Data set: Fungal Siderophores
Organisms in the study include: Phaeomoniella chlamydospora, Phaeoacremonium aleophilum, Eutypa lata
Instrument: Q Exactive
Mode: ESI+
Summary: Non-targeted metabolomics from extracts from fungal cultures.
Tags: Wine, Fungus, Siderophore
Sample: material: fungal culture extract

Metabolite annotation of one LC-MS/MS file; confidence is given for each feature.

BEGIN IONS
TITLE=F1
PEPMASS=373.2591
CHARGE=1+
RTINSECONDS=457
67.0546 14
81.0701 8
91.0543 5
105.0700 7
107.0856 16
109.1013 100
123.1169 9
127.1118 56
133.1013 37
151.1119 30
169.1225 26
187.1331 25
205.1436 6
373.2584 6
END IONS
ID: Main product ions: 169.1225 C10H17O2+, 151.1119 C10H15O+, 127.1118 C8H15O+, 109.1013 C8H13+. The ion is C20H37O6+. Confidence 1.00.
Structure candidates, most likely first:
  verbalactone, CCCCCC1CC(O)CC(=O)OC(CCCCC)CC(O)CC(=O)O1 as [M+H]+ (9%)
  4-Hydroxy-10-methyl-2-oxecanone, CC1CCCCCC(O)CC(=O)O1 as [2M+H]+ (4%)
  4-hydroxy-6-(3-methylbutyl)oxan-2-one, CC(C)CCC1CC(O)CC(=O)O1 as [2M+H]+ (4%)
  4-hydroxy-6-pentyloxan-2-one, CCCCCC1CC(O)CC(=O)O1 as [2M+H]+ (3%)
  none of these (80%)

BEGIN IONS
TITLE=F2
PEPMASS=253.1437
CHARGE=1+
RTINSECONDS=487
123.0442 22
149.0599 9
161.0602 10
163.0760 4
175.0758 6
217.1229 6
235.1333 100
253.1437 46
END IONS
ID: Assigned ions: 235.1333 C14H19O3+, 217.1229 C14H17O2+, 175.0758 C11H11O2+, 163.0760 C10H11O2+, 149.0599 C9H9O2+, 123.0442 C7H7O2+. Ion C14H21O4+, likely [M+H]+ of C14H20O4; structure open. Class: Benzene and substituted derivatives. Confidence 1.00.
Structure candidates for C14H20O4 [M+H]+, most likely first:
  2-heptyl-4,6-dihydroxybenzoic acid, CCCCCCCc1cc(O)cc(O)c1C(=O)O (in silico) (20%)
  2,4-dihydroxy-5-(5-methylhexyl)benzoic acid, CC(C)CCCCc1cc(C(=O)O)c(O)cc1O (4%)
  none of these (76%)

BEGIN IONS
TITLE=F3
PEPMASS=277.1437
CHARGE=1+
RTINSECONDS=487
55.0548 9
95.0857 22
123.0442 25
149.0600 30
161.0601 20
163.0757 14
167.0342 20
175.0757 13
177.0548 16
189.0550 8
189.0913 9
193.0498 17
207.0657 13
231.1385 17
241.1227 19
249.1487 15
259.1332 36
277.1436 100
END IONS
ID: Fragments: 259.1332 C16H19O3+, 149.0600 C9H9O2+. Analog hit: 6,8-dihydroxy-3-(10-hydroxyundecyl)-3,4-dihydroisochromen-1-one | CC(O)CCCCCCCCCC1Cc2cc(O)cc(O)c2C(=O)O1 | [M+H-H2O]+ | delta -56.0626 | -C4H8. Ion formula C16H21O4+. Treat the relationship as a lead only.

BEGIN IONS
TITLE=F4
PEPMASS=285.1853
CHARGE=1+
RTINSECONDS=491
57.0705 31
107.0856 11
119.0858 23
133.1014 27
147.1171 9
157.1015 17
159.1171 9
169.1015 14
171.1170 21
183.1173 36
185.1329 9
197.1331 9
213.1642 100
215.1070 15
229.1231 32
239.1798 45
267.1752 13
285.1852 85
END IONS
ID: Fragments: 239.1798 C18H23+, 229.1231 C15H17O2+, 213.1642 C16H21+, 183.1173 C14H15+, 119.0858 C9H11+, 57.0705 C4H9+. The ion is C19H25O2+. Confidence 1.00.

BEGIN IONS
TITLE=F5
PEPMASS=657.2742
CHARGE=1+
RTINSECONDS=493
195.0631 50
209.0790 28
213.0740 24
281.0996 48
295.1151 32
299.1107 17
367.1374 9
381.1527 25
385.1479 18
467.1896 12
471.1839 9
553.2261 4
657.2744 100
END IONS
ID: Fragments: 281.0996 C12H18NaO6+, 195.0631 C8H12NaO4+. Ion C29H46NaO15+, likely [M+Na]+ of C29H46O15; structure open. Confidence 0.99.
Structure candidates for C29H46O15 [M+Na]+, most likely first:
  COC(=O)CC(C)OC(=O)CC(C)OC(=O)CC(C)OC(=O)CC(C)OC(=O)CC(C)OC(=O)CC(C)OC(=O)CC(C)O (in silico) (18%)
  none of these (82%)

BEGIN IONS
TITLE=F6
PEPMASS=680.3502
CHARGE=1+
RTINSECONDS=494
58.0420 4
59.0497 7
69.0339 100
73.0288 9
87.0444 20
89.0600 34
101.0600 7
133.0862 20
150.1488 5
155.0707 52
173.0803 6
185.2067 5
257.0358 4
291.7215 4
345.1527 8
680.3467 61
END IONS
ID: Ion C31H54NO15+, likely [M+NH4]+ of C31H50O15; structure open. Confidence 0.94.
Structure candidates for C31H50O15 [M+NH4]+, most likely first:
  CCOC(=O)CC(C)OC(=O)CC(C)OC(=O)CC(C)OC(=O)CC(C)OC(=O)CC(C)OC(=O)CC(C)OC(=O)CC(C)OC (in silico) (13%)
  CC(O)CC(=O)OC(C)CC(=O)OC(C)CC(=O)OC(C)CC(=O)OC(C)CC(=O)OC(C)CC(=O)OC(C)CC(=O)OC(C)C (in silico) (10%)
  none of these (77%)

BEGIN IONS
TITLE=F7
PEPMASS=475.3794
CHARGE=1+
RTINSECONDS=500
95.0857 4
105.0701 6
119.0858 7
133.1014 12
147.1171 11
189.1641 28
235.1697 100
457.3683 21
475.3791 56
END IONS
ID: The ion is C30H51O4+. Confidence 0.99.

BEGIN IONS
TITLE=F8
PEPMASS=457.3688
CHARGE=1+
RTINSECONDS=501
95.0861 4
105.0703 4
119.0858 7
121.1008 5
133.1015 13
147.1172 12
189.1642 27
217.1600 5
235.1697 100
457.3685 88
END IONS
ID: Fragments: 235.1697 C15H23O2+, 189.1642 C14H21+. The ion is C30H49O3+. Confidence 1.00. Co-elutes with F7, which gives this ion as a fragment: possibly formed in the source.

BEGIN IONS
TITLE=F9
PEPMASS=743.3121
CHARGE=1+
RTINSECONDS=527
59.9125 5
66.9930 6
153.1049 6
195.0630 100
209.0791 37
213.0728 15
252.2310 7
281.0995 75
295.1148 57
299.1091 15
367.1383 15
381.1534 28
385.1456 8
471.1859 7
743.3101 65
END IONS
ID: Ion C33H52NaO17+, likely [M+Na]+ of C33H52O17; structure open. Class: Carboxylic acids and derivatives. Confidence 0.96.
Structure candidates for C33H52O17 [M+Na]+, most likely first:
  COC(=O)CC(C)OC(=O)CC(C)OC(=O)CC(C)OC(=O)CC(C)OC(=O)CC(C)OC(=O)CC(C)OC(=O)CC(C)OC(=O)CC(C)O (in silico) (16%)
  none of these (84%)

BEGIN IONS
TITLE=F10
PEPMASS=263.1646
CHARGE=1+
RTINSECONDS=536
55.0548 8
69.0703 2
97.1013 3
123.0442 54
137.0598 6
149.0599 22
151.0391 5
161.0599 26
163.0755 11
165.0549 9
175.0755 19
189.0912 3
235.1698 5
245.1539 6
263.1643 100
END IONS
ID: The ion is C16H23O3+. Confidence 1.00.

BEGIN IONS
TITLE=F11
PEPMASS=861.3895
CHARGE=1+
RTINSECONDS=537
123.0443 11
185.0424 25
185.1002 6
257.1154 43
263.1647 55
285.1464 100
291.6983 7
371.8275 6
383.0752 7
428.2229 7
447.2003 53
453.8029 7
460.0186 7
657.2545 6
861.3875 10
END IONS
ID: Unknown.

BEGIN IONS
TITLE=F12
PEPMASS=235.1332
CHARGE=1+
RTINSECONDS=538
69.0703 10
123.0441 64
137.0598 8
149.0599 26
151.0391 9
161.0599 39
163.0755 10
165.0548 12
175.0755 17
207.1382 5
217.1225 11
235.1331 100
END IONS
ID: Peaks explained: 161.0599 C10H9O2+, 123.0441 C7H7O2+. The ion is C14H19O3+. Confidence 1.00.

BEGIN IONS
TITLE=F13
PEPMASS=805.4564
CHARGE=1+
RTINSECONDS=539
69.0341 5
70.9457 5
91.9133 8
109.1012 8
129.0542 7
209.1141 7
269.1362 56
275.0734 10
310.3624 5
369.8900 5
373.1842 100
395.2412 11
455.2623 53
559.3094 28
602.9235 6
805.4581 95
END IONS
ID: No confident match or formula.

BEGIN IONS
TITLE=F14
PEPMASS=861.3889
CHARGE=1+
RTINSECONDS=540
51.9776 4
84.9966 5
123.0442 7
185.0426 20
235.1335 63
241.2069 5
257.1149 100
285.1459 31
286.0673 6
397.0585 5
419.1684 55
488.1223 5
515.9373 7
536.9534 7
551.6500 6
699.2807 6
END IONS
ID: No confident match or formula.

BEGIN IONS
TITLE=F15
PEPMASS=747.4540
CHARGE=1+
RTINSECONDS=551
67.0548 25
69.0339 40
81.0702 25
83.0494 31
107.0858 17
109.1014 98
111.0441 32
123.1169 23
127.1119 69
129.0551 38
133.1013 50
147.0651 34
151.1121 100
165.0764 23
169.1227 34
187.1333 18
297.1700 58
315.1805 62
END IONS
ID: The ion is C38H67O14+. Confidence 0.98.

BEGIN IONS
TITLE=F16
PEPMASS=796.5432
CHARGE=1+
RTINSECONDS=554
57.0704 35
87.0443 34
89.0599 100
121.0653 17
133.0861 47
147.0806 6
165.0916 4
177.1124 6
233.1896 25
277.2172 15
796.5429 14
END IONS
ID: Ion C40H78NO14+, likely [M+NH4]+ of C40H74O14; structure open. Confidence 0.95.
Structure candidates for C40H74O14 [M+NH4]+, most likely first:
  Triton X-100.13, CC(C)(C)CC(C)(C)c1ccc(OCCOCCOCCOCCOCCOCCOCCOCCOCCOCCOCCOCCOCCO)cc1 (48%)
  CCCCCCCCc1ccc(OCCOCCOCCOCCOCCOCCOCCOCCOCCOCCOCCOCCOCCO)cc1 (15%)
  none of these (37%)

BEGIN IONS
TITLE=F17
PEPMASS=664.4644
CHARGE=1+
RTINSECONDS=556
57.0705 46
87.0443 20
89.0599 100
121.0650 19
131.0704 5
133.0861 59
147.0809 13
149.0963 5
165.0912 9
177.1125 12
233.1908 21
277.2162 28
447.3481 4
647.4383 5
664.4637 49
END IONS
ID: Ion C34H66NO11+, likely [M+NH4]+ of C34H62O11; structure open. Confidence 1.00.
Structure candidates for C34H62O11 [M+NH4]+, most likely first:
  Oxtoxynol-10, CC(C)(C)CC(C)(C)c1ccc(OCCOCCOCCOCCOCCOCCOCCOCCOCCOCCO)cc1 (48%)
  CCCCCCCCc1ccc(OCCOCCOCCOCCOCCOCCOCCOCCOCCOCCO)cc1 (10%)
  none of these (42%)

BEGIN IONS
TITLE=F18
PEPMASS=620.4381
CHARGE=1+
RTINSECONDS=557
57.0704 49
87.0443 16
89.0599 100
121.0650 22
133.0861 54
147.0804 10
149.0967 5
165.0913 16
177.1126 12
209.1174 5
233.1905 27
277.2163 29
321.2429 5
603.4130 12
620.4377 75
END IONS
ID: Ion C32H62NO10+, likely [M+NH4]+ of C32H58O10; structure open. Confidence 0.99.
Structure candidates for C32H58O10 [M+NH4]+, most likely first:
  Igepal CA, CC(C)(C)CC(C)(C)c1ccc(OCCOCCOCCOCCOCCOCCOCCOCCOCCO)cc1 (48%)
  CCCCCCCCc1ccc(OCCOCCOCCOCCOCCOCCOCCOCCOCCO)cc1 (10%)
  none of these (42%)

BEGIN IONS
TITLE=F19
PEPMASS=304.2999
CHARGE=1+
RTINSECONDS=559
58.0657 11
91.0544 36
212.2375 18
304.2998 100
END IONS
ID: Benzododecinium, CCCCCCCCCCCC[N+](C)(C)Cc1ccccc1 or a close isomer (C21H38N, [M]+). Class: Benzene and substituted derivatives. Confidence 0.97.
Structure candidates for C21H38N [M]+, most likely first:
  Benzododecinium, CCCCCCCCCCCC[N+](C)(C)Cc1ccccc1 (97%)
  none of these (3%)

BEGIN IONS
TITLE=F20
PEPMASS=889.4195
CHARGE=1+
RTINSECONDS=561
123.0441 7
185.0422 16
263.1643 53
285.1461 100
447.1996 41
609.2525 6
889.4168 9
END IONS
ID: No annotation.

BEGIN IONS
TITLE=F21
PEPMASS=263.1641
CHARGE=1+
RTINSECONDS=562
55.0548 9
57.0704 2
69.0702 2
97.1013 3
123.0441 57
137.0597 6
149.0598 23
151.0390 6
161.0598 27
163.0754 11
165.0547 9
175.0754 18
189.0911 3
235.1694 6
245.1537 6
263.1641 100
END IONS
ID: The ion is C16H23O3+. Confidence 1.00. Possibly an in-source product of F20.

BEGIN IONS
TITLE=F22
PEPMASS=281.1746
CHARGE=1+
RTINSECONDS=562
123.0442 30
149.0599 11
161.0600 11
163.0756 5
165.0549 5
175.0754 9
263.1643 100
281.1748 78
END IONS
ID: Fragment formulas: 263.1643 C16H23O3+, 163.0756 C10H11O2+, 149.0599 C9H9O2+, 123.0442 C7H7O2+. Ion C16H25O4+, likely [M+H]+ of C16H24O4; structure open. Confidence 0.97.
Structure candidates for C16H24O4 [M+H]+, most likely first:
  2,4-dihydroxy-6-nonylbenzoic acid, CCCCCCCCCc1cc(O)cc(O)c1C(=O)O (in silico) (15%)
  2,3-dihydroxy-6-nonylbenzoic acid, CCCCCCCCCc1ccc(O)c(O)c1C(=O)O (4%)
  Cytosporone U, CCCCCCCCc1c(O)cc(O)cc1CC(=O)O (3%)
  none of these (78%)

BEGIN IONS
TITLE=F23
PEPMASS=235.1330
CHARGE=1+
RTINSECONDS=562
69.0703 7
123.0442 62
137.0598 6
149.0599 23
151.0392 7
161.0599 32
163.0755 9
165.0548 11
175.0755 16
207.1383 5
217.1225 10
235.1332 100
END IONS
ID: The ion is C14H19O3+. Confidence 1.00.

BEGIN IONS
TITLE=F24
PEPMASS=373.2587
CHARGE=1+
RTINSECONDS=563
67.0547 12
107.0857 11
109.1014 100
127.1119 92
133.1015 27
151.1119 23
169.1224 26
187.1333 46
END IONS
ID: Fragment formulas: 187.1333 C10H19O3+, 127.1119 C8H15O+, 109.1014 C8H13+. The ion is C20H37O6+. Confidence 1.00.
Structure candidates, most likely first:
  verbalactone, CCCCCC1CC(O)CC(=O)OC(CCCCC)CC(O)CC(=O)O1 as [M+H]+ (9%)
  4-Hydroxy-10-methyl-2-oxecanone, CC1CCCCCC(O)CC(=O)O1 as [2M+H]+ (4%)
  4-hydroxy-6-(3-methylbutyl)oxan-2-one, CC(C)CCC1CC(O)CC(=O)O1 as [2M+H]+ (4%)
  4-hydroxy-6-pentyloxan-2-one, CCCCCC1CC(O)CC(=O)O1 as [2M+H]+ (3%)
  none of these (80%)

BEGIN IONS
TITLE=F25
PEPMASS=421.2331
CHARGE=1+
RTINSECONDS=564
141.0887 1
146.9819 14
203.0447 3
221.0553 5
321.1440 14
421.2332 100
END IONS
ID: Ion C18H39NaO7P+, likely [M+Na]+ of C18H39O7P; structure open. Confidence 1.00.
Structure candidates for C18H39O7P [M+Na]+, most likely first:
  Tri(butoxyethyl)phosphate, CCCCOCCOP(=O)(OCCOCCCC)OCCOCCCC (17%)
  none of these (83%)

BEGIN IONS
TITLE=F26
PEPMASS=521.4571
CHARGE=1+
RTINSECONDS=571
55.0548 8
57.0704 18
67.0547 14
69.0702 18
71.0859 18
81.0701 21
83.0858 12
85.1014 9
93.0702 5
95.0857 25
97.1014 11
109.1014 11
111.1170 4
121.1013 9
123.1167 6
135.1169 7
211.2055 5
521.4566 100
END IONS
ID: The ion is C33H61O4+. Confidence 0.99.

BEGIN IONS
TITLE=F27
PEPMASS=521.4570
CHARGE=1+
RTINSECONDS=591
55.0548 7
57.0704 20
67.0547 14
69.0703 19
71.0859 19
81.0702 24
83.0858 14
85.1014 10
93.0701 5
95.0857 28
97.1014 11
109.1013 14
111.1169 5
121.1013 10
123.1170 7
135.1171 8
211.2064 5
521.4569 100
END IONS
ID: Ion C33H61O4+, likely [M+H-H2O]+ of C33H62O5; structure open. Confidence 0.93.

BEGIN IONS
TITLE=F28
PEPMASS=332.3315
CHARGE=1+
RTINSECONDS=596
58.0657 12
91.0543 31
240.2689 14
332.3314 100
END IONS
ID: Assigned ions: 240.2689 C16H34N+, 91.0543 C7H7+, 58.0657 C3H8N+. Benzyl-dimethyl-tetradecylammonium, CCCCCCCCCCCCCC[N+](C)(C)Cc1ccccc1 or a close isomer (C23H42N, [M]+). Confidence 0.97.
Structure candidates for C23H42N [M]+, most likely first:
  Benzyl-dimethyl-tetradecylammonium, CCCCCCCCCCCCCC[N+](C)(C)Cc1ccccc1 (97%)
  none of these (3%)

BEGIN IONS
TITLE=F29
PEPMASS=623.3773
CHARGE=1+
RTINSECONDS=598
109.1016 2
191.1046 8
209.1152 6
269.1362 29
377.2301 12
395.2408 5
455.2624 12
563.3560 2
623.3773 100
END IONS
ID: Ion C32H56NaO10+, likely [M+Na]+ of C32H56O10; structure open. Confidence 0.99.
